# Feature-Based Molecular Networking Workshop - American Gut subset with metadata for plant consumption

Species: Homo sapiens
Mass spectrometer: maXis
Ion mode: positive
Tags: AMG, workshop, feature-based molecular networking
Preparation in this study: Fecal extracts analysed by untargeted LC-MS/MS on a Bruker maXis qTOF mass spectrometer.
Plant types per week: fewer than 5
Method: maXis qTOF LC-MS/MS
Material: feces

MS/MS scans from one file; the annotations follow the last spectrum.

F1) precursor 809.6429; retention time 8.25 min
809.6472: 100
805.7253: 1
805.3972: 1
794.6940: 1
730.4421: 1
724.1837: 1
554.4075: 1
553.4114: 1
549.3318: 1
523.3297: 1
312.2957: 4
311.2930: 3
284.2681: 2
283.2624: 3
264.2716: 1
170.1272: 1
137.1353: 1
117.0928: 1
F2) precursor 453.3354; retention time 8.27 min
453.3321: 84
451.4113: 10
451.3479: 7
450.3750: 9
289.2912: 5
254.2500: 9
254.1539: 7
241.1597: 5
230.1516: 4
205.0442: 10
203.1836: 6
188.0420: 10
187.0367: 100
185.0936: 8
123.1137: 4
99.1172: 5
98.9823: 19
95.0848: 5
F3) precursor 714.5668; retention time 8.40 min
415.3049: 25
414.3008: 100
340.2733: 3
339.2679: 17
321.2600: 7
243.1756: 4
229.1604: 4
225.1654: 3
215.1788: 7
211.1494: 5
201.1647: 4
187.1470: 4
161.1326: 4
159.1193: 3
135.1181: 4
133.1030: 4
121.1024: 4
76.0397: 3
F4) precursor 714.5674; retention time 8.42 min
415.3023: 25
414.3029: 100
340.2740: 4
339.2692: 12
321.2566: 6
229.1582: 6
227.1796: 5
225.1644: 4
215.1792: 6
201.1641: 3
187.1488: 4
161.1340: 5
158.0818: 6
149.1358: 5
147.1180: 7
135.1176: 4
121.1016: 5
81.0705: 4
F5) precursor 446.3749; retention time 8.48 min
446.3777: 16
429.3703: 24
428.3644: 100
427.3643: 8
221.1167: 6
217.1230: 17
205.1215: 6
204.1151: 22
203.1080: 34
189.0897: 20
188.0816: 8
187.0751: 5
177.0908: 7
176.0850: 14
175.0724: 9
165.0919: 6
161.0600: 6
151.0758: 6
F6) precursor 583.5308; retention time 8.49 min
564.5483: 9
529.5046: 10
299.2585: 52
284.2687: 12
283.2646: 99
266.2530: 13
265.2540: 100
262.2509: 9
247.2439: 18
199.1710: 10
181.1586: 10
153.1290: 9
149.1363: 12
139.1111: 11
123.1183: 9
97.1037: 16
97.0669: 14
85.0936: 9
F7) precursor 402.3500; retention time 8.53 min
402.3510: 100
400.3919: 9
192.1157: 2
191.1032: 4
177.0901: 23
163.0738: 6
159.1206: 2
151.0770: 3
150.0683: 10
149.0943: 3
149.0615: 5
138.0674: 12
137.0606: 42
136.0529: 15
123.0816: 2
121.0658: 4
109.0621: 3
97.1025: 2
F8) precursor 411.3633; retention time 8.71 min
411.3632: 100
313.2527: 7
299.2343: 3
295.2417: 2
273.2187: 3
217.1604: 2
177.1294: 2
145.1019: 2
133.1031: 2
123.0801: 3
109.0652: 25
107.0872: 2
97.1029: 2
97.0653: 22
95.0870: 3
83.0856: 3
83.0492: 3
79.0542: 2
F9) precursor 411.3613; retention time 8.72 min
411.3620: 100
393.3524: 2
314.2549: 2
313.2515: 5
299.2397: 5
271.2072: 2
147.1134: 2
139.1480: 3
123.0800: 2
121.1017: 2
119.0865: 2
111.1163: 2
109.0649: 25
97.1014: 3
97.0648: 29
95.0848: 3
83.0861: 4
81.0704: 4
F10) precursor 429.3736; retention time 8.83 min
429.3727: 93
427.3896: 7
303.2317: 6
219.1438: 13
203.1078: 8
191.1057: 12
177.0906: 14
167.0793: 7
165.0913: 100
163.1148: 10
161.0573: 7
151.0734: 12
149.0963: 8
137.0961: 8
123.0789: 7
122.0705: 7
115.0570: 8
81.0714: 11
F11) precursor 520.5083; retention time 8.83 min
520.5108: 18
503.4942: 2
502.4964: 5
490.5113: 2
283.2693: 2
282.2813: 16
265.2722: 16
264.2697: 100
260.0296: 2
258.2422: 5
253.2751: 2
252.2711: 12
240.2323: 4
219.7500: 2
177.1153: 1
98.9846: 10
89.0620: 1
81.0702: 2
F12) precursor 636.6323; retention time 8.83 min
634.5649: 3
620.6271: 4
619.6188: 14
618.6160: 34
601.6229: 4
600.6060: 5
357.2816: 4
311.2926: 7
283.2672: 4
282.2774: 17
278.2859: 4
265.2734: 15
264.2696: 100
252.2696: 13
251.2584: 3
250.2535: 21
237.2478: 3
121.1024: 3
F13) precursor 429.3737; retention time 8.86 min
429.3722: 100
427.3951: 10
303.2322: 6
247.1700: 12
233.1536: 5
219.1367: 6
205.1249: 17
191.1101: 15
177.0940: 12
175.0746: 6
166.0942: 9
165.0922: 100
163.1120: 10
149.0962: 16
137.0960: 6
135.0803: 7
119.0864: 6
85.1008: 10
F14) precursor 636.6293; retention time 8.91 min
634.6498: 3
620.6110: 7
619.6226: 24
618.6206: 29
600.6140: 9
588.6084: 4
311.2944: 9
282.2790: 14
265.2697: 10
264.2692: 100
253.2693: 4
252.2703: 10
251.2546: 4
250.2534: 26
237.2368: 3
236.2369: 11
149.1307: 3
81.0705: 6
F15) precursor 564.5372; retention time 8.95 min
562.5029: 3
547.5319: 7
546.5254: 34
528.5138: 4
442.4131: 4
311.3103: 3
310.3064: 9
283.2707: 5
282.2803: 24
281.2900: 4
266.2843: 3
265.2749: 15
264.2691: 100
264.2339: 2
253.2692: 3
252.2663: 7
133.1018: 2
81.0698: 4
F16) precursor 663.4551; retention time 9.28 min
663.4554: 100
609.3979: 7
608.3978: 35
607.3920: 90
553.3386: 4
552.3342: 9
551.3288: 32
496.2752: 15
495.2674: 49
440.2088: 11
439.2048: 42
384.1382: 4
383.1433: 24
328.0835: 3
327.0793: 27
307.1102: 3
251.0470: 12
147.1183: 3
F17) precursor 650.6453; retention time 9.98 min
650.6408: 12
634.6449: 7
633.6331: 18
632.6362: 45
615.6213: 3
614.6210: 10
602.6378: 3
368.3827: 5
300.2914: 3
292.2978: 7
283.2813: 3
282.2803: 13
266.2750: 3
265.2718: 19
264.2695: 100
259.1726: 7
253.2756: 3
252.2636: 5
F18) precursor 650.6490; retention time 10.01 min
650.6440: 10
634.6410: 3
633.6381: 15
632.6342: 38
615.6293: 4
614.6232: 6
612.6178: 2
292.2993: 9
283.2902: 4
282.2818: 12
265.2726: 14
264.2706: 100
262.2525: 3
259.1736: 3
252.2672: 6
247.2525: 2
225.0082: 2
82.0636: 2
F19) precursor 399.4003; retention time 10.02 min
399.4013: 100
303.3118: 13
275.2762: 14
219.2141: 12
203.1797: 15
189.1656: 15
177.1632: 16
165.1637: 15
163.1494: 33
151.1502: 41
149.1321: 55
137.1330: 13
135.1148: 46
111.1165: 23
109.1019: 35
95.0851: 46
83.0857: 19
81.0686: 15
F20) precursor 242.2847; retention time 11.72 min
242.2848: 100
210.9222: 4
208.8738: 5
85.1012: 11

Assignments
F1 (809.6429): Not annotated.
F2 (453.3354): No confident match or formula.
F3 (714.5668): C44H76NO6+; most likely C44H75NO6 as [M+H]+. No structure assigned.
Structure candidates for C44H75NO6 [M+H]+, most likely first: CCCCCCCCC=CCCCCCCCC(=O)OC1CCC2(C)C(CCC3C2CC(O)C2(C)C(C(C)CCC(=O)NCC(=O)O)CCC32)C1 (in silico) (0.14) | other (0.86)
Peak formulas, by exact mass: 414.3008 = C26H40NO3+ | 339.2679 = C24H35O+ | 321.2600 = C24H33+ | 243.1756 = C17H23O+ | 229.1604 = C16H21O+ | 215.1788 = C16H23+ | 211.1494 = C16H19+ | 201.1647 = C15H21+ | 135.1181 = C10H15+ | 121.1024 = C9H13+
F4 (714.5674): C44H76NO6+; most likely C44H75NO6 as [M+H]+. No structure assigned. Class: Steroids and steroid derivatives. Estimated probability 0.92.
Structure candidates for C44H75NO6 [M+H]+, most likely first: CCCCCCCCC=CCCCCCCCC(=O)OC1CCC2(C)C(CCC3C2CC(O)C2(C)C(C(C)CCC(=O)NCC(=O)O)CCC32)C1 (in silico) (0.10) | CCCCCCCCC=CCCCCCCCC(=O)OC1CC2C(CCC3CC(O)CCC32C)C2CCC(C(C)CCC(=O)NCC(=O)O)C12C (in silico) (0.03) | other (0.87)
Peak formulas, by exact mass: 414.3029 = C26H40NO3+ | 339.2692 = C24H35O+ | 321.2566 = C24H33+ | 229.1582 = C16H21O+ | 227.1796 = C17H23+ | 225.1644 = C17H21+ | 215.1792 = C16H23+ | 187.1488 = C14H19+ | 161.1340 = C12H17+ | 158.0818 = C7H12NO3+ | 147.1180 = C11H15+ | 121.1016 = C9H13+ | 81.0705 = C6H9+
F5 (446.3749): Formula C27H47N3O2 ([M+H]+), rings plus double bonds: 6. No structure assigned.
Peak formulas, by exact mass: 446.3777 = precursor | 428.3644 = C27H46N3O+ loss of H2O | 217.1230 = C14H17O2+ | 203.1080 = C13H15O2+ | 189.0897 = C10H11N3O+• | 188.0816 = C10H10N3O+ | 187.0751 = C12H11O2+ | 165.0919 = C10H13O2+ | 161.0600 = C10H9O2+ | 151.0758 = C9H11O2+
F6 (583.5308): C36H71O5+; most likely C36H70O5 as [M+H]+. No structure assigned. Class: Fatty Acyls. Estimated probability 0.92.
Structure candidates for C36H70O5 [M+H]+, most likely first: 12-(12-hydroxyoctadecanoyloxy)octadecanoic acid, CCCCCCC(O)CCCCCCCCCCC(=O)OC(CCCCCC)CCCCCCCCCCC(=O)O (0.13) | 12-(7-hydroxyoctadecanoyloxy)octadecanoic acid, CCCCCCCCCCCC(O)CCCCCC(=O)OC(CCCCCC)CCCCCCCCCCC(=O)O (0.06) | other (0.81)
Peak formulas, by exact mass: 299.2585 = C18H35O3+ | 283.2646 = C18H35O2+ | 265.2540 = C18H33O+ | 247.2439 = C18H31+ | 199.1710 = C12H23O2+ | 181.1586 = C12H21O+ | 153.1290 = C10H17O+ | 139.1111 = C9H15O+ | 123.1183 = C9H15+
F7 (402.3500): Unassigned.
F8 (411.3633): C29H47O+; most likely C29H46O as [M+H]+. No structure assigned. Estimated probability 0.96.
Structure candidates for C29H46O [M+H]+, most likely first: Stigmasta-4,22-dien-3-one, CCC(C=CC(C)C1CCC2C3CCC4=CC(=O)CCC4(C)C3CCC12C)C(C)C (0.21) | C=C(CCC(C)C1CCC2C3CCC4=CC(=O)CCC4(C)C3CCC12C)C(C)CC (0.03) | other (0.76)
Peak formulas, by exact mass: 411.3632 = precursor | 313.2527 = C22H33O+ loss of C7H14 | 295.2417 = C22H31+ | 217.1604 = C15H21O+ | 145.1019 = C11H13+ | 123.0801 = C8H11O+ | 109.0652 = C7H9O+ | 97.0653 = C6H9O+ | 83.0856 = C6H11+ | 83.0492 = C5H7O+ | 79.0542 = C6H7+
F9 (411.3613): C29H47O+; most likely C29H46O as [M+H]+. No structure assigned. Estimated probability 0.95.
Structure candidates for C29H46O [M+H]+, most likely first: Stigmasta-4,22-dien-3-one, CCC(C=CC(C)C1CCC2C3CCC4=CC(=O)CCC4(C)C3CCC12C)C(C)C (0.21) | C=C(CCC(C)C1CCC2C3CCC4=CC(=O)CCC4(C)C3CCC12C)C(C)CC (0.03) | other (0.76)
Peak formulas, by exact mass: 411.3620 = precursor | 393.3524 = C29H45+ loss of H2O | 313.2515 = C22H33O+ loss of C7H14 | 299.2397 = C21H31O+ | 271.2072 = C19H27O+ | 139.1480 = C10H19+ | 123.0800 = C8H11O+ | 121.1017 = C9H13+ | 119.0865 = C9H11+ | 111.1163 = C8H15+ | 109.0649 = C7H9O+ | 97.1014 = C7H13+ | 97.0648 = C6H9O+ | 95.0848 = C7H11+ | 83.0861 = C6H11+ | 81.0704 = C6H9+
F10 (429.3736): Ion formula C29H49O2+; adduct and structure open.
Peak formulas, by exact mass: 429.3727 = precursor | 303.2317 = C20H31O2+ | 203.1078 = C13H15O2+ | 191.1057 = C12H15O2+ | 177.0906 = C11H13O2+ | 165.0913 = C10H13O2+ | 149.0963 = C10H13O+ | 137.0961 = C9H13O+
F11 (520.5083): Ion formula C34H66NO2+; adduct and structure open.
Peak formulas, by exact mass: 520.5108 = precursor | 502.4964 = C34H64NO+ loss of H2O | 282.2813 = C18H36NO+ | 264.2697 = C18H34N+ | 258.2422 = C15H32NO2+ | 240.2323 = C15H30NO+
F12 (636.6323): ceramide; Cer 18:1;O2/23:0; C41H81NO3; [M+H]+. Double-bond positions are not determined.
Peak formulas, by exact mass: 618.6160 = C41H80NO2+ loss of H2O | 600.6060 = C41H78NO+ loss of 2 H2O | 278.2859 = C19H36N+ | 264.2696 = C18H34N+ | 252.2696 = C17H34N+ | 250.2535 = C17H32N+
F13 (429.3737): Ion formula C29H49O2+; adduct and structure open. Estimated probability 0.99.
Structure candidates, most likely first: Cc1c(C)c2c(c(C)c1O)C=CC(C)(CCCC(C)CCCC(C)CCCC(C)C)O2 as [M+H]+ (0.12) | Tocopherylquinone, CC1=C(C)C(=O)C(CCC(C)(O)CCCC(C)CCCC(C)CCCC(C)C)=C(C)C1=O as [M+H-H2O]+ (0.09) | Cc1c(C)c2c(c(C)c1O)CCC(C)(CCCC(C)CCCC(C)CCCC(C)(C)O)O2 as [M+H-H2O]+ (0.04) | 13-hydroxy-alpha-tocopherol, Cc1c(C)c2c(c(C)c1O)CCC(C)(CCCC(C)CCCC(C)CCCC(C)CO)O2 as [M+H-H2O]+ (0.03) | other (0.72)
Peak formulas, by exact mass: 429.3722 = precursor | 303.2322 = C20H31O2+ | 247.1700 = C16H23O2+ | 233.1536 = C15H21O2+ | 175.0746 = C11H11O2+ | 165.0922 = C10H13O2+ | 163.1120 = C11H15O+ | 149.0962 = C10H13O+ | 137.0960 = C9H13O+ | 135.0803 = C9H11O+ | 119.0864 = C9H11+ | 85.1008 = C6H13+
F14 (636.6293): Lipid: Cer 18:1;O2/23:0 (C41H81NO3, [M+H]+).
Peak formulas, by exact mass: 618.6206 = C41H80NO2+ loss of H2O | 588.6084 = C40H78NO+ loss of CH4O2 | 311.2944 = C20H39O2+ | 282.2790 = C18H36NO+ | 264.2692 = C18H34N+ | 252.2703 = C17H34N+ | 250.2534 = C17H32N+ | 236.2369 = C16H30N+ | 81.0705 = C6H9+
F15 (564.5372): Cer 18:1;O2/18:1, C36H69NO3, [M+H]+; ceramide by its class-specific fragments.
Peak formulas, by exact mass: 546.5254 = C36H68NO2+ loss of H2O | 282.2803 = C18H36NO+ | 264.2691 = C18H34N+
F16 (663.4551): Neutral formula C42H63O4P ([M+H]+); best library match Tris(2,4-di-tert-butylphenyl)phosphate, SMILES CC(C)(C)c1ccc(OP(=O)(Oc2ccc(C(C)(C)C)cc2C(C)(C)C)Oc2ccc(C(C)(C)C)cc2C(C)(C)C)c(C(C)(C)C)c1.
Peak formulas, by exact mass: 663.4554 = precursor | 607.3920 = C38H56O4P+ loss of C4H8 | 551.3288 = C34H48O4P+ | 496.2752 = C30H41O4P+• | 495.2674 = C30H40O4P+ | 439.2048 = C26H32O4P+ | 383.1433 = C22H24O4P+
F17 (650.6453): Fragments are those of a ceramide. Mass fits Cer 18:1;O2/24:0, C42H83NO3, as [M+H]+.
Peak formulas, by exact mass: 650.6408 = precursor | 632.6362 = C42H82NO2+ loss of H2O | 614.6210 = C42H80NO+ loss of 2 H2O | 282.2803 = C18H36NO+ | 264.2695 = C18H34N+
F18 (650.6490): Fragments are those of a ceramide. Mass fits Cer 18:1;O2/24:0, C42H83NO3, as [M+H]+.
Peak formulas, by exact mass: 650.6440 = precursor | 632.6342 = C42H82NO2+ loss of H2O | 614.6232 = C42H80NO+ loss of 2 H2O | 292.2993 = C20H38N+ | 282.2818 = C18H36NO+ | 264.2706 = C18H34N+
F19 (399.4003): Ion formula C29H51+; adduct and structure open. Estimated probability 0.92.
Peak formulas, by exact mass: 399.4013 = precursor | 203.1797 = C15H23+ | 189.1656 = C14H21+ | 177.1632 = C13H21+ | 165.1637 = C12H21+ | 163.1494 = C12H19+ | 149.1321 = C11H17+ | 137.1330 = C10H17+ | 111.1165 = C8H15+ | 109.1019 = C8H13+ | 95.0851 = C7H11+ | 83.0857 = C6H11+
F20 (242.2847): Ion formula C16H36N+; adduct and structure open.
Peak formulas, by exact mass: 242.2848 = precursor | 85.1012 = C6H13+
